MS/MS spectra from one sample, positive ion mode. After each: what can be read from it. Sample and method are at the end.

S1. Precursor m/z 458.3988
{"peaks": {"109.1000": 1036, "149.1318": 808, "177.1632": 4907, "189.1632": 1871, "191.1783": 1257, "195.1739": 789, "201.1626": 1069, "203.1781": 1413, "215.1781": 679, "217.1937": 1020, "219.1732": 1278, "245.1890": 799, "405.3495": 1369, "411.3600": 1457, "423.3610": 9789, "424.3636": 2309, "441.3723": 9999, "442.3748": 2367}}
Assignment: Ion formula C30H52NO2+; adduct and structure open. RT 675 s.
Assigned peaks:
441.3723: C30H49O2+ (loss of NH3)
423.3610: C30H47O+ (loss of H2O + NH3)
411.3600: C29H47O+ (loss of CH5NO)
405.3495: C30H45+ (loss of 2 H2O + NH3)
245.1890: C17H25O+
219.1732: C15H23O+
217.1937: C16H25+
215.1781: C16H23+
203.1781: C15H23+
201.1626: C15H21+
195.1739: C13H23O+
191.1783: C14H23+
189.1632: C14H21+
177.1632: C13H21+
109.1000: C8H13+

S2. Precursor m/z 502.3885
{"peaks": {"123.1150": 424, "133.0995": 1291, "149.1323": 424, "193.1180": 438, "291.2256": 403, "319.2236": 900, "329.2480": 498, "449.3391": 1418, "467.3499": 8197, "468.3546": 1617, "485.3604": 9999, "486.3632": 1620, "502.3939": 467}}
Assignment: Ion formula C31H52NO4+; adduct and structure open. RT 689 s.
Assigned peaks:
485.3604: C31H49O4+ (loss of NH3)
467.3499: C31H47O3+ (loss of H2O + NH3)
449.3391: C31H45O2+ (loss of 2 H2O + NH3)
329.2480: C22H33O2+
319.2236: C20H31O3+

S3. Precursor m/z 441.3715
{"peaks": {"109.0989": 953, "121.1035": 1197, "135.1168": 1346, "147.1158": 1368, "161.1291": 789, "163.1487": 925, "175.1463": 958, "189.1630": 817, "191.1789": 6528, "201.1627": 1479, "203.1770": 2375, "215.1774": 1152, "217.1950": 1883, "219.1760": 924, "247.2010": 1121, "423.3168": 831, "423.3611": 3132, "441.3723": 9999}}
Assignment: Ion formula C30H49O2+; adduct and structure open. RT 697 s.
Assigned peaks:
441.3723: precursor
423.3611: C30H47O+ (loss of H2O)
217.1950: C16H25+
215.1774: C16H23+
201.1627: C15H21+
191.1789: C14H23+
189.1630: C14H21+
175.1463: C13H19+
147.1158: C11H15+
135.1168: C10H15+

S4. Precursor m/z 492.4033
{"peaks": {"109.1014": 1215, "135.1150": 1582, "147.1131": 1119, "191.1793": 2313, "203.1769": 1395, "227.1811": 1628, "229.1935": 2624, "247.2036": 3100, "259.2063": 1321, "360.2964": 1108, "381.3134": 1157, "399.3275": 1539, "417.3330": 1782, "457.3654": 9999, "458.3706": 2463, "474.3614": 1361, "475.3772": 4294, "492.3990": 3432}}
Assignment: Ion C30H54NO4+, likely [M+NH4]+ of C30H50O4; structure open. RT 682 s.
Assigned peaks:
492.3990: precursor
475.3772: C30H51O4+ (loss of NH3)
457.3654: C30H49O3+ (loss of H2O + NH3)
417.3330: C27H45O3+ (loss of C3H9NO)
381.3134: C27H41O+
247.2036: C17H27O+
229.1935: C17H25+
191.1793: C14H23+
109.1014: C8H13+

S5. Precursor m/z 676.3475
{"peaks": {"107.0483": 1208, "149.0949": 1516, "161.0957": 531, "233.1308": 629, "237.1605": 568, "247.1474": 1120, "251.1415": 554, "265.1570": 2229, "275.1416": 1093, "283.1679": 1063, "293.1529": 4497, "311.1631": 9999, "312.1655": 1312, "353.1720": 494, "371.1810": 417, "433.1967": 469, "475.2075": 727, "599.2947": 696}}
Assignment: Ion C39H50NO9+, likely [M+NH4]+ of C39H46O9; structure open. Likely class: Prenol lipids. RT 684 s.
Assigned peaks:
599.2947: C37H43O7+ (loss of C2H7NO2)
475.2075: C29H31O6+
433.1967: C27H29O5+
353.1720: C22H25O4+
311.1631: C20H23O3+
293.1529: C20H21O2+
283.1679: C19H23O2+
275.1416: C20H19O+
265.1570: C19H21O+
251.1415: C18H19O+
247.1474: C19H19+
233.1308: C18H17+
161.0957: C11H13O+
149.0949: C10H13O+
107.0483: C7H7O+

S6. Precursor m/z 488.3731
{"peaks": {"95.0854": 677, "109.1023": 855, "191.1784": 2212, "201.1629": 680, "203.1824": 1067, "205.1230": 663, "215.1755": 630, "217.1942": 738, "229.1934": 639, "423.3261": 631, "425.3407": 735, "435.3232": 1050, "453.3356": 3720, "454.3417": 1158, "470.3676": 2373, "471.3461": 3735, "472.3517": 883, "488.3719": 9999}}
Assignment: Ion formula C30H50NO4+; adduct and structure open. Likely class: Prenol lipids. RT 697 s.
Assigned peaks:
488.3719: precursor
471.3461: C30H47O4+ (loss of NH3)
453.3356: C30H45O3+ (loss of H2O + NH3)
435.3232: C30H43O2+ (loss of 2 H2O + NH3)
425.3407: C29H45O2+ (loss of CH5NO2)
423.3261: C29H43O2+ (loss of CH7NO2)
229.1934: C17H25+
217.1942: C16H25+
201.1629: C15H21+
191.1784: C14H23+
95.0854: C7H11+

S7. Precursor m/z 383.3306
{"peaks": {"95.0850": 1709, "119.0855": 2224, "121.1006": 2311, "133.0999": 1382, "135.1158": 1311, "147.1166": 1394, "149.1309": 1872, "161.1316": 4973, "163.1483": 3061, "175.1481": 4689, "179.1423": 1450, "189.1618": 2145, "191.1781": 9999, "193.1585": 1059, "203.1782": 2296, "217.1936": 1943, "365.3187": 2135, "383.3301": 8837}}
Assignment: Ion formula C27H43O+; adduct and structure open. RT 694 s.
Assigned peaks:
383.3301: precursor
365.3187: C27H41+ (loss of H2O)
217.1936: C16H25+
203.1782: C15H23+
193.1585: C13H21O+
191.1781: C14H23+
189.1618: C14H21+
179.1423: C12H19O+
175.1481: C13H19+
163.1483: C12H19+
147.1166: C11H15+
135.1158: C10H15+
119.0855: C9H11+
95.0850: C7H11+

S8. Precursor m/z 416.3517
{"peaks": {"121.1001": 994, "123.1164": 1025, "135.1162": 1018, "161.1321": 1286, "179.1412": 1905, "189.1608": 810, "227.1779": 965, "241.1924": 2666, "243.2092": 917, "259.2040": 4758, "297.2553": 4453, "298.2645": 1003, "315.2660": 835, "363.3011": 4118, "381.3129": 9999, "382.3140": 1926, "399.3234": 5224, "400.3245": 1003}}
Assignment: Ion formula C27H46NO2+; adduct and structure open. RT 663 s.
Assigned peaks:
399.3234: C27H43O2+ (loss of NH3)
381.3129: C27H41O+ (loss of H2O + NH3)
363.3011: C27H39+ (loss of 2 H2O + NH3)
315.2660: C22H35O+
298.2645: C22H34+•
297.2553: C22H33+
259.2040: C18H27O+
243.2092: C18H27+
227.1779: C17H23+
179.1412: C12H19O+
135.1162: C10H15+
123.1164: C9H15+

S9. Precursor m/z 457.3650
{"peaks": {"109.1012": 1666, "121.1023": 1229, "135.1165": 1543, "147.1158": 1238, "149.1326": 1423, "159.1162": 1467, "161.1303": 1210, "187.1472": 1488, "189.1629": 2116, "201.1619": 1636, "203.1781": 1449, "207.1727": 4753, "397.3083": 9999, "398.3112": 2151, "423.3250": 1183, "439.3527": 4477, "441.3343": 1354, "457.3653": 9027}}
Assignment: Ion formula C30H49O3+; adduct and structure open. RT 695 s.
Assigned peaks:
457.3653: precursor
441.3343: C29H45O3+ (loss of CH4)
439.3527: C30H47O2+ (loss of H2O)
423.3250: C29H43O2+ (loss of CH6O)
397.3083: C27H41O2+ (loss of C3H8O)
207.1727: C14H23O+
203.1781: C15H23+
201.1619: C15H21+
189.1629: C14H21+
187.1472: C14H19+
159.1162: C12H15+
147.1158: C11H15+
135.1165: C10H15+
109.1012: C8H13+

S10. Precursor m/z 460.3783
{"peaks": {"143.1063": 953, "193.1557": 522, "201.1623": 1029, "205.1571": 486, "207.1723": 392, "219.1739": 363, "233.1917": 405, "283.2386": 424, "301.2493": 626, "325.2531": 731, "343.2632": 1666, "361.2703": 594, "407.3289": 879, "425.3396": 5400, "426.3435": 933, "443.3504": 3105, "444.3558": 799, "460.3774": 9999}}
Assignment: Precursor ion composition C29H50NO3+; no structure assigned. RT 691 s.
Assigned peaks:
460.3774: precursor
443.3504: C29H47O3+ (loss of NH3)
425.3396: C29H45O2+ (loss of H2O + NH3)
407.3289: C29H43O+ (loss of 2 H2O + NH3)
361.2703: C23H37O3+ (loss of C6H13N)
343.2632: C23H35O2+
219.1739: C15H23O+
207.1723: C14H23O+
205.1571: C14H21O+
201.1623: C15H21+
143.1063: C8H15O2+

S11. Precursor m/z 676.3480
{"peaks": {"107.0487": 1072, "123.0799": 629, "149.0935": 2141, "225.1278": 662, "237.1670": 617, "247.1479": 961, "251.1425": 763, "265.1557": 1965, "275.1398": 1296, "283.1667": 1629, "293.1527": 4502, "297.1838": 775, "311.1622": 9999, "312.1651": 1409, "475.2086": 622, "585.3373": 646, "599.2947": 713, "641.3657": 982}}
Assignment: Ion C39H50NO9+, likely [M+NH4]+ of C39H46O9; structure open. Likely class: Prenol lipids. RT 687 s.
Assigned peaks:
599.2947: C37H43O7+ (loss of C2H7NO2)
475.2086: C29H31O6+
311.1622: C20H23O3+
297.1838: C20H25O2+
293.1527: C20H21O2+
283.1667: C19H23O2+
251.1425: C18H19O+
247.1479: C19H19+
123.0799: C8H11O+
107.0487: C7H7O+

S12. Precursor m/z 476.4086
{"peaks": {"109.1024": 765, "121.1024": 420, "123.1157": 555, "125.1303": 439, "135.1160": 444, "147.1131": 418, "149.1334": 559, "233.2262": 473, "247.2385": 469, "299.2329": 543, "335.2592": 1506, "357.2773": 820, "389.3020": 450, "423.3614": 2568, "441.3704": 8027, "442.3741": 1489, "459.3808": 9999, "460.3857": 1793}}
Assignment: Ion C30H54NO3+, likely [M+NH4]+ of C30H50O3; structure open. RT 690 s.
Assigned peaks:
459.3808: C30H51O3+ (loss of NH3)
441.3704: C30H49O2+ (loss of H2O + NH3)
423.3614: C30H47O+ (loss of 2 H2O + NH3)
389.3020: C25H41O3+ (loss of C5H13N)
233.2262: C17H29+
135.1160: C10H15+
123.1157: C9H15+

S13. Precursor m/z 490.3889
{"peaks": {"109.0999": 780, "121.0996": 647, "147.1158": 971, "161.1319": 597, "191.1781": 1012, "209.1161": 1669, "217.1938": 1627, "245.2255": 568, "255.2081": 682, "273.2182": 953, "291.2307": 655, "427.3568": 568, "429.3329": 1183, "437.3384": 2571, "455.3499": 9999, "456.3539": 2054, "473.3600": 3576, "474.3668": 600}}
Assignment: Ion formula C30H52NO4+; adduct and structure open. RT 662 s.
Assigned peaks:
473.3600: C30H49O4+ (loss of NH3)
455.3499: C30H47O3+ (loss of H2O + NH3)
437.3384: C30H45O2+ (loss of 2 H2O + NH3)
429.3329: C28H45O3+ (loss of C2H7NO)
427.3568: C29H47O2+ (loss of CH5NO2)
291.2307: C19H31O2+
255.2081: C19H27+
245.2255: C18H29+
217.1938: C16H25+
209.1161: C12H17O3+
191.1781: C14H23+
147.1158: C11H15+
109.0999: C8H13+

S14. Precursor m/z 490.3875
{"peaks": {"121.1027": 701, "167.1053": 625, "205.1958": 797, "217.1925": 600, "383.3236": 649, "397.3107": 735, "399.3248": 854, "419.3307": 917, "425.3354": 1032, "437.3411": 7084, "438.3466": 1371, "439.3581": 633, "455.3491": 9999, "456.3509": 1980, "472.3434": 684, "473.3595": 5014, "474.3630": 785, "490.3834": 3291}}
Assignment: Ion C30H52NO4+, likely [M+NH4]+ of C30H48O4; structure open. RT 668 s.
Assigned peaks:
490.3834: precursor
473.3595: C30H49O4+ (loss of NH3)
455.3491: C30H47O3+ (loss of H2O + NH3)
437.3411: C30H45O2+ (loss of 2 H2O + NH3)
419.3307: C30H43O+ (loss of H9NO3)
399.3248: C27H43O2+ (loss of C3H9NO2)
167.1053: C10H15O2+

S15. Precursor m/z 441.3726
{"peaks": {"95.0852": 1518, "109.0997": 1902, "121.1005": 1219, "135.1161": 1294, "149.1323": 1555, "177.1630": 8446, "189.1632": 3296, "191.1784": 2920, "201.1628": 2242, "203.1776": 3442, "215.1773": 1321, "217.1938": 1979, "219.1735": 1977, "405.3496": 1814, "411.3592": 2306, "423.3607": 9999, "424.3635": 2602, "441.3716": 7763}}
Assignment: Ion formula C30H49O2+; adduct and structure open. RT 676 s.
Assigned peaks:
441.3716: precursor
423.3607: C30H47O+ (loss of H2O)
411.3592: C29H47O+ (loss of CH2O)
405.3496: C30H45+ (loss of 2 H2O)
219.1735: C15H23O+
217.1938: C16H25+
215.1773: C16H23+
203.1776: C15H23+
201.1628: C15H21+
191.1784: C14H23+
189.1632: C14H21+
177.1630: C13H21+
135.1161: C10H15+
109.0997: C8H13+
95.0852: C7H11+

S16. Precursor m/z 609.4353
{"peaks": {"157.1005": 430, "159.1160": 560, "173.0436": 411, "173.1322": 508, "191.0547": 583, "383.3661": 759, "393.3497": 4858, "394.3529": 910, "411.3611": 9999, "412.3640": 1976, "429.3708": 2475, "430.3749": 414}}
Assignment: Ion C35H61O8+, likely [M+H]+ of C35H60O8; structure open. Likely class: Steroids and steroid derivatives. RT 660 s.
Assigned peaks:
429.3708: C29H49O2+
411.3611: C29H47O+
383.3661: C28H47+
191.0547: C7H11O6+
173.1322: C13H17+
173.0436: C7H9O5+
159.1160: C12H15+
157.1005: C12H13+

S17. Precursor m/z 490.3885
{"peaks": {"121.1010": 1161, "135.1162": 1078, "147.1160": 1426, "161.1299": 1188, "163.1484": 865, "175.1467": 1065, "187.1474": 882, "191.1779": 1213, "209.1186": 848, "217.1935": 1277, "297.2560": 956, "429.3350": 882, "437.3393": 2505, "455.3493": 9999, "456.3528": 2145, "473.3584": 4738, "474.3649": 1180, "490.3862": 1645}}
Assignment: Ion formula C30H52NO4+; adduct and structure open. RT 659 s.
Assigned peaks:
490.3862: precursor
473.3584: C30H49O4+ (loss of NH3)
455.3493: C30H47O3+ (loss of H2O + NH3)
437.3393: C30H45O2+ (loss of 2 H2O + NH3)
429.3350: C28H45O3+ (loss of C2H7NO)
297.2560: C22H33+
217.1935: C16H25+
191.1779: C14H23+
187.1474: C14H19+
175.1467: C13H19+
147.1160: C11H15+
135.1162: C10H15+

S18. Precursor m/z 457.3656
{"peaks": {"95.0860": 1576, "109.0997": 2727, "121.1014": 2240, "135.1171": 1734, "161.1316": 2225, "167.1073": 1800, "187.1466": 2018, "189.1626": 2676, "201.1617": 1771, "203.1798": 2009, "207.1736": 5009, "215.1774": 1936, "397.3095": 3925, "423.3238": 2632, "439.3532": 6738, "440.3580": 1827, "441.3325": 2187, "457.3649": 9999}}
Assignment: Ion formula C30H49O3+; adduct and structure open. RT 693 s.
Assigned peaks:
457.3649: precursor
441.3325: C29H45O3+ (loss of CH4)
439.3532: C30H47O2+ (loss of H2O)
423.3238: C29H43O2+ (loss of CH6O)
397.3095: C27H41O2+ (loss of C3H8O)
215.1774: C16H23+
207.1736: C14H23O+
201.1617: C15H21+
189.1626: C14H21+
187.1466: C14H19+
135.1171: C10H15+
109.0997: C8H13+
95.0860: C7H11+

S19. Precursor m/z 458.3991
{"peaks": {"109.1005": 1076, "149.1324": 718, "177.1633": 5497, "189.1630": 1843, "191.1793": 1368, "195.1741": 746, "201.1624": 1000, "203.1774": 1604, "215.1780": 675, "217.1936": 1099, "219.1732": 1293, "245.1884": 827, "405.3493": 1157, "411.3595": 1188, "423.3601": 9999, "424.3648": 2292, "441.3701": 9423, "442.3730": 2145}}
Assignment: Ion formula C30H52NO2+; adduct and structure open. RT 674 s.
Assigned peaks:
441.3701: C30H49O2+ (loss of NH3)
423.3601: C30H47O+ (loss of H2O + NH3)
411.3595: C29H47O+ (loss of CH5NO)
405.3493: C30H45+ (loss of 2 H2O + NH3)
245.1884: C17H25O+
219.1732: C15H23O+
217.1936: C16H25+
215.1780: C16H23+
203.1774: C15H23+
201.1624: C15H21+
195.1741: C13H23O+
191.1793: C14H23+
189.1630: C14H21+
177.1633: C13H21+
109.1005: C8H13+

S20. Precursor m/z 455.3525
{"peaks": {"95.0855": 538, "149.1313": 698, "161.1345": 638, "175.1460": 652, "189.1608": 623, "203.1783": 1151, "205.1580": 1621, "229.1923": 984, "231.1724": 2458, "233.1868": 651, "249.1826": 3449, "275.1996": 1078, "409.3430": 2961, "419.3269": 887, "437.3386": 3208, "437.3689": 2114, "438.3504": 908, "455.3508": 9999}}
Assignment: Ion formula C30H47O3+; adduct and structure open. RT 683 s.
Assigned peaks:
455.3508: precursor
437.3386: C30H45O2+ (loss of H2O)
419.3269: C30H43O+ (loss of 2 H2O)
409.3430: C29H45O+ (loss of CH2O2)
275.1996: C18H27O2+
249.1826: C16H25O2+
231.1724: C16H23O+
205.1580: C14H21O+
203.1783: C15H23+
95.0855: C7H11+

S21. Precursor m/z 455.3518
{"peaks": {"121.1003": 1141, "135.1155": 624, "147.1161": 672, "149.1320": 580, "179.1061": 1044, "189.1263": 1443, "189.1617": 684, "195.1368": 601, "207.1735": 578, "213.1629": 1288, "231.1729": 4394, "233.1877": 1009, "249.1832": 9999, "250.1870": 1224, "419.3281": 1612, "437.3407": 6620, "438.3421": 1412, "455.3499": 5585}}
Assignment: Ion formula C30H47O3+; adduct and structure open. Likely class: Prenol lipids. RT 698 s.
Assigned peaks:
455.3499: precursor
437.3407: C30H45O2+ (loss of H2O)
419.3281: C30H43O+ (loss of 2 H2O)
249.1832: C16H25O2+
233.1877: C16H25O+
231.1729: C16H23O+
213.1629: C16H21+
207.1735: C14H23O+
195.1368: C12H19O2+
189.1263: C13H17O+
179.1061: C11H15O2+
147.1161: C11H15+
135.1155: C10H15+

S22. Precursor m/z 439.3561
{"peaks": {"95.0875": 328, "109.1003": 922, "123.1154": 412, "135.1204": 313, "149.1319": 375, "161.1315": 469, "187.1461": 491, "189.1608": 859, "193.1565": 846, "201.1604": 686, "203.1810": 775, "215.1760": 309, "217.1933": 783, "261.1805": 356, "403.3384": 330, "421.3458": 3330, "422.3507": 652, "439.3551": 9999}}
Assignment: Ion formula C30H47O2+; adduct and structure open. Likely class: Prenol lipids. RT 691 s.
Assigned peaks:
439.3551: precursor
421.3458: C30H45O+ (loss of H2O)
217.1933: C16H25+
187.1461: C14H19+
123.1154: C9H15+
109.1003: C8H13+

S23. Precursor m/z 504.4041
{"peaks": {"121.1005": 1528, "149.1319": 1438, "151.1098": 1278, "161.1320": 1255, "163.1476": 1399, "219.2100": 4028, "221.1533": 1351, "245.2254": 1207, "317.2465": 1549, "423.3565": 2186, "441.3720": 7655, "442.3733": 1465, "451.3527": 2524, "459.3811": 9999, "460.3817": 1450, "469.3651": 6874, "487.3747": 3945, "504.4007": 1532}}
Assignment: Ion formula C31H54NO4+; adduct and structure open. RT 673 s.
Assigned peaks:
504.4007: precursor
487.3747: C31H51O4+ (loss of NH3)
469.3651: C31H49O3+ (loss of H2O + NH3)
459.3811: C30H51O3+ (loss of CH3NO)
451.3527: C31H47O2+ (loss of 2 H2O + NH3)
441.3720: C30H49O2+ (loss of CH5NO2)
317.2465: C21H33O2+
245.2254: C18H29+
221.1533: C14H21O2+
219.2100: C16H27+
163.1476: C12H19+

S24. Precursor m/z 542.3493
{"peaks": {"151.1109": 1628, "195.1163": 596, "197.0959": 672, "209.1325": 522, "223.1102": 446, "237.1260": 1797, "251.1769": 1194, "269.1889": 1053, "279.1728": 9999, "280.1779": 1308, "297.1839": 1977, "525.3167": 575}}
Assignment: Ion C32H48NO6+, likely [M+NH4]+ of C32H44O6; structure open. Likely class: Prenol lipids. RT 696 s.
Assigned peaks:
525.3167: C32H45O6+ (loss of NH3)
297.1839: C20H25O2+
279.1728: C20H23O+
269.1889: C19H25O+
251.1769: C19H23+
237.1260: C17H17O+
223.1102: C16H15O+
209.1325: C16H17+
197.0959: C14H13O+
195.1163: C15H15+
151.1109: C10H15O+

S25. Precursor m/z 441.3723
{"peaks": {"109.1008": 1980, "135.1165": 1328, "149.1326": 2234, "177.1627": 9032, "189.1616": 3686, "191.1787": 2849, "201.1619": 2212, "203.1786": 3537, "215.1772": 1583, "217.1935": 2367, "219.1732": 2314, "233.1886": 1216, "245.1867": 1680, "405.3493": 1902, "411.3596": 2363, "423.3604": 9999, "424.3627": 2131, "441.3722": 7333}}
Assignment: Ion formula C30H49O2+; adduct and structure open. RT 674 s.
Assigned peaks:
441.3722: precursor
423.3604: C30H47O+ (loss of H2O)
411.3596: C29H47O+ (loss of CH2O)
405.3493: C30H45+ (loss of 2 H2O)
233.1886: C16H25O+
219.1732: C15H23O+
217.1935: C16H25+
215.1772: C16H23+
203.1786: C15H23+
201.1619: C15H21+
191.1787: C14H23+
177.1627: C13H21+
135.1165: C10H15+
109.1008: C8H13+

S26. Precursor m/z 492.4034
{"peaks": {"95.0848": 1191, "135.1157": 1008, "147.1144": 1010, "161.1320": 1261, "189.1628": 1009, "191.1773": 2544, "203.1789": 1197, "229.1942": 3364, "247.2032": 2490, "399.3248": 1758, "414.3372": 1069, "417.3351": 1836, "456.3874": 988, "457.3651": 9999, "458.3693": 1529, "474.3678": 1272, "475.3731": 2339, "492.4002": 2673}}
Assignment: Ion C30H54NO4+, likely [M+NH4]+ of C30H50O4; structure open. RT 683 s.
Assigned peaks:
492.4002: precursor
475.3731: C30H51O4+ (loss of NH3)
474.3678: C30H50O4+•
457.3651: C30H49O3+ (loss of H2O + NH3)
417.3351: C27H45O3+ (loss of C3H9NO)
414.3372: C27H44NO2+ (loss of C3H10O2)
399.3248: C27H43O2+ (loss of C3H11NO2)
247.2032: C17H27O+
229.1942: C17H25+
203.1789: C15H23+
189.1628: C14H21+
135.1157: C10H15+
95.0848: C7H11+

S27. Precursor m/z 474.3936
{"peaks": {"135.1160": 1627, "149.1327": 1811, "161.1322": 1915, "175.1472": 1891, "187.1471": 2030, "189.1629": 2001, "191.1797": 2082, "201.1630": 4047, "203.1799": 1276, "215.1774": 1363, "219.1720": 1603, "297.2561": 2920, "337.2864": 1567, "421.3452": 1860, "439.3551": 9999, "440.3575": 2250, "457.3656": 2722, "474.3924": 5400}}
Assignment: Ion formula C30H52NO3+; adduct and structure open. RT 699 s.
Assigned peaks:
474.3924: precursor
457.3656: C30H49O3+ (loss of NH3)
439.3551: C30H47O2+ (loss of H2O + NH3)
421.3452: C30H45O+ (loss of 2 H2O + NH3)
297.2561: C22H33+
219.1720: C15H23O+
215.1774: C16H23+
201.1630: C15H21+
191.1797: C14H23+
189.1629: C14H21+
187.1471: C14H19+
175.1472: C13H19+
135.1160: C10H15+

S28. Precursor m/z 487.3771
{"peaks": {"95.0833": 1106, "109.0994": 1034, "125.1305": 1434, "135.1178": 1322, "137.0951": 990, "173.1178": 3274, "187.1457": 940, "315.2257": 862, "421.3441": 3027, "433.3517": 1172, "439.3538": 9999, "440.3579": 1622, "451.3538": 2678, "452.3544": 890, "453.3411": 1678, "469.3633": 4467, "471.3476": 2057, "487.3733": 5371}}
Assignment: Ion formula C31H51O4+; adduct and structure open. RT 658 s.
Assigned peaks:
487.3733: precursor
469.3633: C31H49O3+ (loss of H2O)
451.3538: C31H47O2+ (loss of 2 H2O)
439.3538: C30H47O2+ (loss of CH4O2)
421.3441: C30H45O+ (loss of CH6O3)
137.0951: C9H13O+

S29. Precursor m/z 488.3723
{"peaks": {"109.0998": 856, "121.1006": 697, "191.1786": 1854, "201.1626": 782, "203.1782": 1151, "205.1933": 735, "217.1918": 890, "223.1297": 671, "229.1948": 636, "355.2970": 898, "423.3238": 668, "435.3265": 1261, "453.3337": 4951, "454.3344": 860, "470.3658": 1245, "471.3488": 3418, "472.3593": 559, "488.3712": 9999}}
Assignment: Ion formula C30H50NO4+; adduct and structure open. Likely class: Prenol lipids. RT 699 s.
Assigned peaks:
488.3712: precursor
453.3337: C30H45O3+ (loss of H2O + NH3)
423.3238: C29H43O2+ (loss of CH7NO2)
355.2970: C25H39O+
229.1948: C17H25+
205.1933: C15H25+
203.1782: C15H23+
201.1626: C15H21+
191.1786: C14H23+
109.0998: C8H13+

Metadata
Organism: Euphorbia myrsinites
Mass spectrometer: Maxis II q-TOF
Preparation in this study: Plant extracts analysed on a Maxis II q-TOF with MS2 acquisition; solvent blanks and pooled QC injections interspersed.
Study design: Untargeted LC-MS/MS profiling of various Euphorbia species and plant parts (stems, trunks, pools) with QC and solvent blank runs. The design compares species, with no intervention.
Dataset: Various plant parts
